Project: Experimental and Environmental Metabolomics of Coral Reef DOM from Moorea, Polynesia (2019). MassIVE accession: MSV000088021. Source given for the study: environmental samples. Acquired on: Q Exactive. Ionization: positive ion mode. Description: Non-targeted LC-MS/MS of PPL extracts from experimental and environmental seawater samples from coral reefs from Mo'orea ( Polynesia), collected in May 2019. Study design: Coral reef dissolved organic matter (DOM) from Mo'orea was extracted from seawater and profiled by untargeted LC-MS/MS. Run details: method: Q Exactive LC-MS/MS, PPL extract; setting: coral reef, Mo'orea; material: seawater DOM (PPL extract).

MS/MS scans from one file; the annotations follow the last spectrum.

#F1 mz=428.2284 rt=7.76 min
109.0649 36 C7H9O+
115.0755 43 C6H11O2+
255.1389 40
283.1331 37 C18H19O3+
287.1646 37 C18H23O3+
301.1438 52 C18H21O4+
315.1593 76 C19H23O4+
319.1544 40 C18H23O5+
333.1328 35 C18H21O6+ loss of C3H13NO2
333.1701 56 C19H25O5+ loss of C2H9NO3
343.1541 38 C20H23O5+ loss of CH11NO3
347.1859 56 C20H27O5+ loss of CH7NO3
361.1649 75 C20H25O6+ loss of CH9NO2
375.1804 61 C21H27O6+ loss of 2 H2O + NH3
379.1378 45
379.1760 72 C20H27O7+ loss of CH7NO
393.1912 100 C21H29O7+ loss of H2O + NH3
411.2090 44
#F2 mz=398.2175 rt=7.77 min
243.1384 27
271.1332 31 C17H19O3+
285.1489 42 C18H21O3+
289.1438 26 C17H21O4+
299.1644 27 C19H23O3+ loss of CH9NO4
303.1595 44 C18H23O4+ loss of C2H9NO3
313.1436 26 C19H21O4+ loss of CH11NO3
317.1752 42 C19H25O4+ loss of CH7NO3
321.1705 29 C18H25O5+ loss of C2H7NO2
331.1542 52 C19H23O5+ loss of CH9NO2
335.1858 43 C19H27O5+ loss of CH5NO2
345.1699 46 C20H25O5+ loss of 2 H2O + NH3
349.1275 34
349.1651 49 C19H25O6+ loss of CH7NO
363.1424 30
363.1806 100 C20H27O6+ loss of H2O + NH3
381.1529 33
381.1916 60 C20H29O7+ loss of NH3
#F3 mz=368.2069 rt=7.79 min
227.1432 16 C16H19O+
231.1386 16 C15H19O2+
245.1538 23 C16H21O2+
255.1382 21 C17H19O2+
259.1695 20 C17H23O2+
273.1488 33 C17H21O3+ loss of C2H9NO3
287.1646 41 C18H23O3+ loss of CH7NO3
291.1595 22 C17H23O4+ loss of C2H7NO2
301.1443 25 C18H21O4+ loss of CH9NO2
305.1752 46 C18H25O4+ loss of CH5NO2
315.1592 35 C19H23O4+ loss of 2 H2O + NH3
315.1964 28
319.1546 35 C18H23O5+ loss of CH7NO
333.1700 100 C19H25O5+ loss of H2O + NH3
333.2066 28
336.1459 16
351.1434 22
351.1808 85 C19H27O6+ loss of NH3
#F4 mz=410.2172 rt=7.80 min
255.1388 24
269.1548 30 C18H21O2+
283.1344 24
287.1652 28 C18H23O3+
297.1499 36
301.1449 24
315.1604 51 C19H23O4+ loss of C2H9NO3
329.1762 53
333.1709 33 C19H25O5+ loss of C2H7NO2
343.1556 43
347.1867 49 C20H27O5+ loss of CH5NO2
357.1707 48 C21H25O5+ loss of 2 H2O + NH3
357.2084 32
361.1662 51
375.1816 100 C21H27O6+ loss of H2O + NH3
375.2200 31
393.1528 27
393.1928 78
#F5 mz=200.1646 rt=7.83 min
79.0545 7 C6H7+
81.0701 100 C6H9+
83.0857 6 C6H11+
85.0650 48 C5H9O+
91.0543 10 C7H7+
95.0856 99 C7H11+
97.0649 8 C6H9O+
99.0807 7 C6H11O+
105.0700 13 C8H9+ loss of C3H13NO2
107.0856 7 C8H11+ loss of C3H11NO2
119.0857 14 C9H11+ loss of C2H11NO2
121.1012 12 C9H13+ loss of C2H9NO2
123.1169 14 C9H15+ loss of C2H7NO2
137.1327 10 C10H17+ loss of CH5NO2
147.1169 57 C11H15+ loss of 2 H2O + NH3
165.1276 42 C11H17O+ loss of H2O + NH3
183.1381 23 C11H19O2+ loss of NH3
200.1647 9 C11H22NO2+ precursor
#F6 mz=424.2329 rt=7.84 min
107.0857 33 C8H11+
269.1179 33
311.1644 46 C20H23O3+
329.1383 50 C19H21O5+ loss of C3H13NO2
329.1751 43 C20H25O4+ loss of C2H9NO3
343.1905 61 C21H27O4+ loss of CH7NO3
347.1485 35 C19H23O6+ loss of C3H11NO
357.1328 33
357.1706 38 C21H25O5+ loss of CH9NO2
361.1646 42 C20H25O6+ loss of C2H9NO
361.2020 40 C21H29O5+ loss of CH5NO2
371.1858 66 C22H27O5+ loss of 2 H2O + NH3
375.1395 42
375.1864 35
389.1579 61
389.1966 100 C22H29O6+ loss of H2O + NH3
407.1691 59
407.2079 71 C22H31O7+ loss of NH3
#F7 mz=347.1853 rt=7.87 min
85.0650 19 C5H9O+
95.0857 23 C7H11+
105.0700 21 C8H9+
107.0858 27 C8H11+
109.1015 22 C8H13+
119.0854 24 C9H11+
121.1013 19 C9H13+
135.0805 21 C9H11O+
145.1009 20 C11H13+
159.1169 19 C12H15+
227.1434 18 C16H19O+
241.1593 19 C17H21O+
283.1690 33 C19H23O2+ loss of CH2O2 + H2O
287.1653 26 C18H23O3+ loss of C2H4O2
301.1800 29 C19H25O3+ loss of CH2O2
311.1645 22 C20H23O3+ loss of 2 H2O
329.1750 50 C20H25O4+ loss of H2O
347.1858 100 C20H27O5+ precursor
#F8 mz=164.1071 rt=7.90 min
93.0700 11 C7H9+ loss of C3H5NO
119.0493 70 C8H7O+ loss of C2H7N
164.1072 100 C10H14NO+ precursor
#F9 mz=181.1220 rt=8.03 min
79.0545 2 C6H7+
81.0701 3 C6H9+
93.0700 5 C7H9+ loss of C4H8O2
95.0492 2
95.0856 6 C7H11+ loss of C4H6O2
107.0856 12 C8H11+ loss of C3H6O2
109.1013 2 C8H13+ loss of C3H4O2
119.0856 2 C9H11+ loss of C2H6O2
121.0648 2 C8H9O+ loss of C3H8O
121.1013 9 C9H13+ loss of C2H4O2
123.0804 4 C8H11O+ loss of C3H6O
125.0599 4 C7H9O2+ loss of C4H8
135.1169 21 C10H15+ loss of CH2O2
139.0756 4 C8H11O2+ loss of C3H6
145.1013 6 C11H13+ loss of 2 H2O
153.1275 1 C10H17O+ loss of CO
163.1119 18 C11H15O+ loss of H2O
181.1225 100 C11H17O2+ precursor
#F10 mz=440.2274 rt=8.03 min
109.1012 18 C8H13+
123.0804 18 C8H11O+
133.1015 16 C10H13+
192.1379 17 C12H18NO+
238.1810 18 C14H24NO2+
285.1494 16
313.1444 19 C19H21O4+
327.1607 24
345.1709 28 C20H25O5+ loss of C2H9NO3
359.1865 18 C21H27O5+ loss of CH7NO3
373.1635 24
377.1979 24
387.1753 19
387.2244 18 C19H33NO7+•
391.1769 30
405.1915 51 C22H29O7+ loss of H2O + NH3
423.2041 24
440.2271 100 C22H34NO8+ precursor
#F11 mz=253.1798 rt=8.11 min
85.0649 38 C5H9O+
95.0856 26 C7H11+
107.0856 29 C8H11+
119.0856 42 C9H11+
121.1012 27 C9H13+
133.1012 42 C10H13+
143.0856 25
147.1170 39 C11H15+
157.1014 40 C12H13+ loss of C3H12O3
159.1170 100 C12H15+ loss of C3H10O3
161.0963 28
173.1327 80 C13H17+ loss of C2H8O3
175.1119 25 C12H15O+ loss of C3H10O2
199.1482 52 C15H19+ loss of 3 H2O
207.1383 30 C13H19O2+ loss of C2H6O
217.1589 47 C15H21O+ loss of 2 H2O
235.1331 24
235.1698 32 C15H23O2+ loss of H2O
#F12 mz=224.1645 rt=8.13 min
150.0913 3 C9H12NO+ loss of C4H10O
152.1070 4 C9H14NO+ loss of C4H8O
163.0994 3
164.1071 24 C10H14NO+ loss of C3H8O
178.1225 4 C11H16NO+ loss of C2H6O
206.1540 66 C13H20NO+ loss of H2O
224.1646 100 C13H22NO2+ precursor
#F13 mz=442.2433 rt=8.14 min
95.0857 59 C7H11+
99.0442 54 C5H7O2+
107.0855 57 C8H11+
109.0650 63 C7H9O+
255.1385 52
287.1283 56
329.1751 85 C20H25O4+
347.1489 73 C19H23O6+ loss of C3H13NO2
347.1865 76 C20H27O5+ loss of C2H9NO3
357.1703 62 C21H25O5+ loss of CH11NO3
365.1576 51
375.1823 83
389.1964 73 C22H29O6+ loss of 2 H2O + NH3
393.1533 83
393.1925 100 C21H29O7+ loss of CH7NO
407.1680 60
407.2126 99
425.1755 54
#F14 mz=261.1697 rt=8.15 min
81.0701 4 C6H9+
91.0543 14 C7H7+
93.0700 6 C7H9+
95.0492 4 C6H7O+
105.0699 8 C8H9+
107.0856 8 C8H11+
109.1012 10 C8H13+
119.0856 9 C9H11+
133.1013 100 C10H13+
137.0961 4 C9H13O+
143.0856 8 C11H11+
151.1119 44 C10H15O+
161.0962 41 C11H13O+
179.1068 97 C11H15O2+ loss of C2H10O3
183.1381 9 C11H19O2+ loss of C2H6O3
197.1172 9 C11H17O3+ loss of C2H8O2
211.1330 25 C12H19O3+ loss of CH6O2
215.1278 6 C11H19O4+ loss of C2H6O
#F15 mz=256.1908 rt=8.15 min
164.1071 8
206.1542 35 C13H20NO+ loss of CH6O2
224.1647 100 C13H22NO2+ loss of CH4O
#F16 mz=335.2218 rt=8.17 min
81.0701 19 C6H9+
95.0856 29 C7H11+
119.0856 16 C9H11+
159.1170 19 C12H15+
167.0704 19 C9H11O3+
171.1169 21 C13H15+
173.1326 35 C13H17+
185.1326 16 C14H17+
199.1482 18 C15H19+
205.1224 32 C13H17O2+
217.1226 28 C14H17O2+
219.1381 32 C14H19O2+
243.1381 40
281.1902 17 C20H25O+ loss of 3 H2O
299.2005 45 C20H27O2+ loss of 2 H2O
305.2113 53 C19H29O3+ loss of CH2O
317.2112 100 C20H29O3+ loss of H2O
335.2216 52 C20H31O4+ precursor
#F17 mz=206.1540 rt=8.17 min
100.0758 37 C5H10NO+
109.0649 2 C7H9O+ loss of C6H11N
133.0286 4
133.0648 3 C9H9O+ loss of C4H11N
134.0601 27 C8H8NO+ loss of C5H12
135.0441 10
135.0805 12 C9H11O+ loss of C4H9N
162.0915 32 C10H12NO+ loss of C3H8
206.1537 100 C13H20NO+ precursor
#F18 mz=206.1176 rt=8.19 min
100.0757 19 C5H10NO+
109.0649 2 C7H9O+ loss of C5H7NO
133.0285 3 C8H5O2+ loss of C4H11N
133.0649 2 C9H9O+ loss of C3H7NO
134.0601 17 C8H8NO+ loss of C4H8O
135.0441 6 C8H7O2+ loss of C4H9N
135.0804 7 C9H11O+ loss of C3H5NO
162.0915 19 C10H12NO+ loss of C2H4O
206.1178 100 C12H16NO2+ precursor
#F19 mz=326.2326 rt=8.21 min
81.0701 9 C6H9+
93.0699 11 C7H9+
97.0648 8 C6H9O+
107.0856 13 C8H11+
111.0441 9 C6H7O2+
121.1012 8 C9H13+
149.1327 70 C11H17+
167.1432 22 C11H19O+
184.1697 39 C11H22NO+
231.1384 6 C15H19O2+ loss of C3H13NO2
234.1489 6
245.1537 6 C16H21O2+ loss of C2H11NO2
266.2116 45 C16H28NO2+ loss of C2H4O2
291.1595 11
291.1954 7 C18H27O3+ loss of H2O + NH3
294.2065 100 C17H28NO3+ loss of CH4O
308.2372 9
309.1697 13
#F20 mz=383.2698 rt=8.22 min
84.0810 15 C5H10N+
119.0492 28 C8H7O+
192.1384 100 C12H18NO+
211.1443 10 C11H19N2O2+

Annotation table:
F1 (428.2284): Ion C21H34NO8+, likely [M+NH4]+ of C21H30O8; structure open.
F2 (398.2175): Ion C20H32NO7+, likely [M+NH4]+ of C20H28O7; structure open.
F3 (368.2069): Ion C19H30NO6+, likely [M+NH4]+ of C19H26O6; structure open.
F4 (410.2172): Ion C21H32NO7+, likely [M+NH4]+ of C21H28O7; structure open.
F5 (200.1646): Ion formula C11H22NO2+; adduct and structure open.
F6 (424.2329): Ion C22H34NO7+, likely [M+NH4]+ of C22H30O7; structure open.
F7 (347.1853): Ion formula C20H27O5+; adduct and structure open.
F8 (164.1071): Ion formula C10H14NO+; adduct and structure open.
F9 (181.1220): Putatively Dihydroactinidiolide (C11H16O2, [M+H]+): CC1(C)CCCC2(C)OC(=O)C=C12
F10 (440.2274): Ion formula C22H34NO8+; adduct and structure open.
F11 (253.1798): Ion C15H25O3+, likely [M+H]+ of C15H24O3; structure open.
F12 (224.1645): Ion formula C13H22NO2+; adduct and structure open.
F13 (442.2433): Ion C22H36NO8+, likely [M+NH4]+ of C22H32O8; structure open.
F14 (261.1697): Ion C13H25O5+, likely [M+H]+ of C13H24O5; structure open.
F15 (256.1908): Ion C14H26NO3+, likely [M+H]+ of C14H25NO3; structure open.
F16 (335.2218): Ion formula C20H31O4+; adduct and structure open.
F17 (206.1540): Ion formula C13H20NO+; adduct and structure open.
F18 (206.1176): Ion formula C12H16NO2+; adduct and structure open. Possibly formed in the source.
F19 (326.2326): Ion formula C18H32NO4+; adduct and structure open.
F20 (383.2698): Ion formula C24H35N2O2+; adduct and structure open.
